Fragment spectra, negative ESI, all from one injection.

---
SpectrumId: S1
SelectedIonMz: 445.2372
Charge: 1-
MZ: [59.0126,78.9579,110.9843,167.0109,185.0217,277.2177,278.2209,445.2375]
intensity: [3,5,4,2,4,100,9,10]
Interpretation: C22H38O7P-; most likely C22H39O7P as [M-H]-. No structure assigned. Confidence 0.98. Collision energy 27.5.
Peak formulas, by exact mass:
- 185.0217 = C4H10O6P-
- 277.2177 = C18H29O2-
- 445.2375 = C22H38O7P- (precursor)
Ranked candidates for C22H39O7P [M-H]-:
- CCC=CCC=CCC=CCCCCCCCC(=O)OCC(O)COP(=O)(O)OC (in silico), p=0.13
- CCC=CCC=CCC=CCCCCCCCC(=O)OC(CO)COP(=O)(O)OC (in silico), p=0.04
- not listed, p=0.83

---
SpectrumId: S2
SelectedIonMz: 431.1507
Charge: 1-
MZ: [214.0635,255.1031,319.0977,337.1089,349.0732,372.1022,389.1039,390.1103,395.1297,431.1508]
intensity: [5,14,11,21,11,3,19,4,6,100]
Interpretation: Best ion formula, uncertain: C26H23O6-. Confidence 0.69. Collision energy 27.5.
Peak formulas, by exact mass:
- 214.0635 = C13H10O3-•
- 255.1031 = C16H15O3-
- 319.0977 = C20H15O4-
- 337.1089 = C20H17O5- (loss of C6H6O)
- 349.0732 = C20H13O6- (loss of C6H10)
- 372.1022 = C23H16O5-•
- 389.1039 = C23H17O6- (loss of C3H6)
- 390.1103 = C23H18O6-•
- 395.1297 = C26H19O4- (loss of 2 H2O)
- 431.1508 = C26H23O6- (precursor)

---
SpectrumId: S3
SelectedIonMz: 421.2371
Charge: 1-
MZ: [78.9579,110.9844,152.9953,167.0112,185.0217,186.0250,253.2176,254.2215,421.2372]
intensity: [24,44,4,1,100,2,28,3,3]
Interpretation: C20H38O7P-; most likely C20H39O7P as [M-H]-. No structure assigned. Class: Glycerophospholipids. Confidence 0.93. Collision energy 27.5.
Peak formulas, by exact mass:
- 185.0217 = C4H10O6P-
- 253.2176 = C16H29O2-
- 421.2372 = C20H38O7P- (precursor)
Ranked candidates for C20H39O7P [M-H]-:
- CCCCCCC=CCCCCCCCC(=O)OCC(O)COP(=O)(O)OC (in silico), p=0.17
- not listed, p=0.83

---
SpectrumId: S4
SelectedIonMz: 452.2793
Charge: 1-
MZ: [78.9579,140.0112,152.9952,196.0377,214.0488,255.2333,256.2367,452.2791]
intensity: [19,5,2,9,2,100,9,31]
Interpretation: Lipid: LPE 16:0 (C21H44NO7P, [M-H]-). Collision energy 27.5.
Peak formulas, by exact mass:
- 140.0112 = C2H7NO4P-
- 196.0377 = C5H11NO5P-
- 255.2333 = C16H31O2-
- 452.2791 = C21H43NO7P- (precursor)

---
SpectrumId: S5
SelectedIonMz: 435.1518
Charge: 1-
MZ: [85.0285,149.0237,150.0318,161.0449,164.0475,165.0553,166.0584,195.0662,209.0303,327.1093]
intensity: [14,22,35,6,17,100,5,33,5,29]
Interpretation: The ion is C18H27O12-. Class: Organooxygen compounds. Confidence 0.96. Collision energy 27.5.
Peak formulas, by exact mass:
- 149.0237 = C8H5O3-
- 150.0318 = C8H6O3-•
- 161.0449 = C6H9O5-
- 164.0475 = C9H8O3-•
- 165.0553 = C9H9O3-
- 195.0662 = C10H11O4-
- 209.0303 = C6H9O8-
- 327.1093 = C15H19O8-
Ranked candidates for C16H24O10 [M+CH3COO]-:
- COc1cc(C(O)C(O)CO)ccc1OC1OC(CO)C(O)C(O)C1O, p=0.18
- Guaiacylglycerol 2-glucoside, COc1cc(C(O)C(CO)OC2OC(CO)C(O)C(O)C2O)ccc1O, p=0.08
- not listed, p=0.74

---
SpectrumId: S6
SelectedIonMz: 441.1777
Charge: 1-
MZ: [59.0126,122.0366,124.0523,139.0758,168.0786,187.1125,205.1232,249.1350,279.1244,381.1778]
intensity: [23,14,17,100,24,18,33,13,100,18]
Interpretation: C21H29O10-; most likely C21H30O10 as [M-H]-. No structure assigned. Confidence 0.99. Collision energy 27.5.
Peak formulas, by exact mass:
- 122.0366 = C7H6O2-•
- 124.0523 = C7H8O2-•
- 139.0758 = C8H11O2-
- 168.0786 = C9H12O3-•
- 187.1125 = C13H15O-
- 205.1232 = C13H17O2-
- 249.1350 = C11H21O6-
- 279.1244 = C15H19O5-

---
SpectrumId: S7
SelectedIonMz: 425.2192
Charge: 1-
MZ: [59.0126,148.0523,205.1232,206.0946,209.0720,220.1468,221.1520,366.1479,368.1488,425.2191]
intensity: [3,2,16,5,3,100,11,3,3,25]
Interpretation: C22H33O8-; most likely C22H34O8 as [M-H]-. No structure assigned. Confidence 0.92. Collision energy 27.5.
Peak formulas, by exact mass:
- 205.1232 = C13H17O2-
- 220.1468 = C14H20O2-•
- 425.2191 = C22H33O8- (precursor)

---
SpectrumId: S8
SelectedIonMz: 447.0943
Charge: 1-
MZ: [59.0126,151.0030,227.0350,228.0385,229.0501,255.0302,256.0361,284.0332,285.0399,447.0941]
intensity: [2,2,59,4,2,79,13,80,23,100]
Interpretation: Neutral formula C21H20O11 ([M-H]-); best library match Kaempferol-3-O-glucoside, SMILES O=c1c(OC2OC(CO)C(O)C(O)C2O)c(-c2ccc(O)cc2)oc2cc(O)cc(O)c12. Stereochemistry is not determined. Collision energy 27.5.
Peak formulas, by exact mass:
- 227.0350 = C13H7O4-
- 229.0501 = C13H9O4-
- 284.0332 = C15H8O6-•
- 285.0399 = C15H9O6-
- 447.0941 = C21H19O11- (precursor)

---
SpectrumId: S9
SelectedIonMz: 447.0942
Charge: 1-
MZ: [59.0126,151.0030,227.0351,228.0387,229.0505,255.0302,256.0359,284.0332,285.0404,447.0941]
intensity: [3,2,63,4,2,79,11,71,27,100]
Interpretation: Level 2: Kaempferol-3-O-glucoside | C21H20O11 | [M-H]- | O=c1c(OC2OC(CO)C(O)C(O)C2O)c(-c2ccc(O)cc2)oc2cc(O)cc(O)c12 Stereochemistry is not determined. Collision energy 27.5.
Peak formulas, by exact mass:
- 227.0351 = C13H7O4-
- 229.0505 = C13H9O4-
- 284.0332 = C15H8O6-•
- 285.0404 = C15H9O6-
- 447.0941 = C21H19O11- (precursor)

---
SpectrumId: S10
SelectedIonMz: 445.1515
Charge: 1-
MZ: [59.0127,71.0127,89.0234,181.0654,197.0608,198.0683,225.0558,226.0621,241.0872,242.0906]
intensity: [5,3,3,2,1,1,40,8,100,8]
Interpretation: C23H25O9-; most likely C23H26O9 as [M-H]-. No structure assigned. Confidence 0.99. Collision energy 27.5.
Peak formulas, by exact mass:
- 225.0558 = C14H9O3-
- 241.0872 = C15H13O3-

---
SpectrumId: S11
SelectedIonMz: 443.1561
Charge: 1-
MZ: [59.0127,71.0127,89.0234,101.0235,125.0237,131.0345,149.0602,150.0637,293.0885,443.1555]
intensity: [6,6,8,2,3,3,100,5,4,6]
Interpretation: Forsythenside L, C=CCc1ccc(OC2OC(COC3OCC(O)C(O)C3O)C(O)C(O)C2O)c(O)c1 or a close isomer (C20H28O11, [M-H]-). Confidence 0.91. Collision energy 27.5.
Peak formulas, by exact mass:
- 149.0602 = C9H9O2-
- 443.1555 = C20H27O11- (precursor)

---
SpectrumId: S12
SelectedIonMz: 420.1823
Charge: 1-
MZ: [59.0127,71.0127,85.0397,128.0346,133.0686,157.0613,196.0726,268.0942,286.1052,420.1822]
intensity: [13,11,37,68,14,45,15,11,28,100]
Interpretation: The ion is C17H30N3O7S-. Confidence 0.93. Collision energy 27.5.
Peak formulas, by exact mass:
- 128.0346 = C5H6NO3-
- 133.0686 = C6H13OS-
- 157.0613 = C6H9N2O3-
- 196.0726 = C8H10N3O3-
- 268.0942 = C11H14N3O5-
- 286.1052 = C11H16N3O6-
- 420.1822 = C17H30N3O7S- (precursor)

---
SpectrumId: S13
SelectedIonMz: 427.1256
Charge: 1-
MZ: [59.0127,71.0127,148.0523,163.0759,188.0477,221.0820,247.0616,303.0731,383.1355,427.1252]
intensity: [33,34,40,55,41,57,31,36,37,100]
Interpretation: The ion is C19H23O11-. Confidence 1.00. Collision energy 27.5.
Peak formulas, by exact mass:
- 148.0523 = C9H8O2-•
- 163.0759 = C10H11O2-
- 188.0477 = C11H8O3-•
- 221.0820 = C12H13O4-
- 247.0616 = C13H11O5-
- 303.0731 = C12H15O9-
- 383.1355 = C18H23O9- (loss of CO2)
- 427.1252 = C19H23O11- (precursor)

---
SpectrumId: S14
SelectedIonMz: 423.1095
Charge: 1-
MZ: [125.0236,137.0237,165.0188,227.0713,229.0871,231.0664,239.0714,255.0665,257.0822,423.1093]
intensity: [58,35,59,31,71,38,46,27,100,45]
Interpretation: C23H19O8-; most likely C23H20O8 as [M-H]-. No structure assigned. Confidence 0.97. Collision energy 27.5.
Peak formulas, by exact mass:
- 125.0236 = C6H5O3-
- 137.0237 = C7H5O3-
- 165.0188 = C8H5O4-
- 227.0713 = C14H11O3-
- 229.0871 = C14H13O3-
- 231.0664 = C13H11O4-
- 239.0714 = C15H11O3-
- 255.0665 = C15H11O4-
- 257.0822 = C15H13O4-
- 423.1093 = C23H19O8- (precursor)
Ranked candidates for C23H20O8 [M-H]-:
- CC=Cc1cc(O)c(=O)c2c(O)c(O)cc(C3Oc4cc(O)cc(O)c4CC3O)c2c1, p=0.21
- not listed, p=0.79

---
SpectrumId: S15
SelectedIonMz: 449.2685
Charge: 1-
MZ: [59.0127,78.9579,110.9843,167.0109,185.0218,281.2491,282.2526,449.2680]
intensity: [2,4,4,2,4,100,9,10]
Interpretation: C22H42O7P-; most likely C22H43O7P as [M-H]-. No structure assigned. Confidence 0.99. Collision energy 27.5.
Peak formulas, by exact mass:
- 281.2491 = C18H33O2-
- 449.2680 = C22H42O7P- (precursor)
Ranked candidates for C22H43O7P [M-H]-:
- CCCCCCCCC=CCCCCCCCC(=O)OCC(O)COP(=O)(O)OC, p=0.47
- CCCCCCCCC=CCCCCCCCC(=O)OC(CO)COP(=O)(O)OC, p=0.17
- (2-methoxy-3-phosphonooxypropyl) (Z)-octadec-9-enoate, CCCCCCCCC=CCCCCCCCC(=O)OCC(COP(=O)(O)O)OC, p=0.04
- not listed, p=0.32

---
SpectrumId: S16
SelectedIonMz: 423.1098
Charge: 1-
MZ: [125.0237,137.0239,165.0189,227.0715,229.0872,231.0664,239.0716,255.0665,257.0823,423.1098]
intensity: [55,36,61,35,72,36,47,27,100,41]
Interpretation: C23H19O8-; most likely C23H20O8 as [M-H]-. No structure assigned. Confidence 0.97. Collision energy 27.5.
Peak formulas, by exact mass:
- 125.0237 = C6H5O3-
- 137.0239 = C7H5O3-
- 165.0189 = C8H5O4-
- 227.0715 = C14H11O3-
- 229.0872 = C14H13O3-
- 231.0664 = C13H11O4-
- 239.0716 = C15H11O3-
- 255.0665 = C15H11O4-
- 257.0823 = C15H13O4-
- 423.1098 = C23H19O8- (precursor)
Ranked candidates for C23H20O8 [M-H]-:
- CC=Cc1cc(O)c(=O)c2c(O)c(O)cc(C3Oc4cc(O)cc(O)c4CC3O)c2c1, p=0.21
- not listed, p=0.79

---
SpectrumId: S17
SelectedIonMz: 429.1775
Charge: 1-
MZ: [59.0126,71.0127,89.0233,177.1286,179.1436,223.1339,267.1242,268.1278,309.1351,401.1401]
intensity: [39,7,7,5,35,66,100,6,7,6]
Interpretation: C20H29O10-; most likely C20H30O10 as [M-H]-. No structure assigned. Confidence 0.99. Collision energy 27.5.
Peak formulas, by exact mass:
- 177.1286 = C12H17O-
- 179.1436 = C12H19O-
- 223.1339 = C13H19O3-
- 267.1242 = C14H19O5-
- 309.1351 = C16H21O6-

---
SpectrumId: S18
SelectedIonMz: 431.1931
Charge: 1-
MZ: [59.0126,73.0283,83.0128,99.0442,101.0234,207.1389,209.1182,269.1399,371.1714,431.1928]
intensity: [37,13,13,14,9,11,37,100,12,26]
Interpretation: The ion is C20H31O10-. Confidence 1.00. Collision energy 27.5.
Peak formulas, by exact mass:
- 207.1389 = C13H19O2-
- 209.1182 = C12H17O3-
- 269.1399 = C14H21O5-
- 371.1714 = C18H27O8- (loss of C2H4O2)
- 431.1928 = C20H31O10- (precursor)

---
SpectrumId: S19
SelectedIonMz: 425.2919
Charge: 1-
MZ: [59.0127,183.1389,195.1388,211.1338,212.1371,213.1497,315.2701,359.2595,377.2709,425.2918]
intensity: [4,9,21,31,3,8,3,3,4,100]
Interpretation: The ion is C24H41O6-. Confidence 0.99. Collision energy 27.5.
Peak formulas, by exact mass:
- 183.1389 = C11H19O2-
- 195.1388 = C12H19O2-
- 211.1338 = C12H19O3-
- 213.1497 = C12H21O3-
- 315.2701 = C22H35O-
- 359.2595 = C23H35O3- (loss of CH6O3)
- 377.2709 = C23H37O4- (loss of CH4O2)
- 425.2918 = C24H41O6- (precursor)

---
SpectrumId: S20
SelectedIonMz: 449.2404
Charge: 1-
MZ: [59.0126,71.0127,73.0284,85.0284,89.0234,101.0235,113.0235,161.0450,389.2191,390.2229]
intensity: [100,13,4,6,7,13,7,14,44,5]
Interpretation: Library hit: CC(O)C=CC1C(C)C(OC2OC(CO)C(O)C(O)C2O)C(O)CC1(C)C; C19H34O8; [M+CH3COO]-. Regioisomers cannot be ruled out by MS2. Collision energy 27.5.
Peak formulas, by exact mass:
- 161.0450 = C6H9O5-
- 389.2191 = C19H33O8- (loss of C2H4O2)

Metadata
Organism listed for the study: Lespedeza thunbergii subsp. Formosa
Mass spectrometer: Q Exactive
Dataset: Reference metabolome of Lespedeza thunbergii subsp. Formosa, several tissues, redundant spectra removed
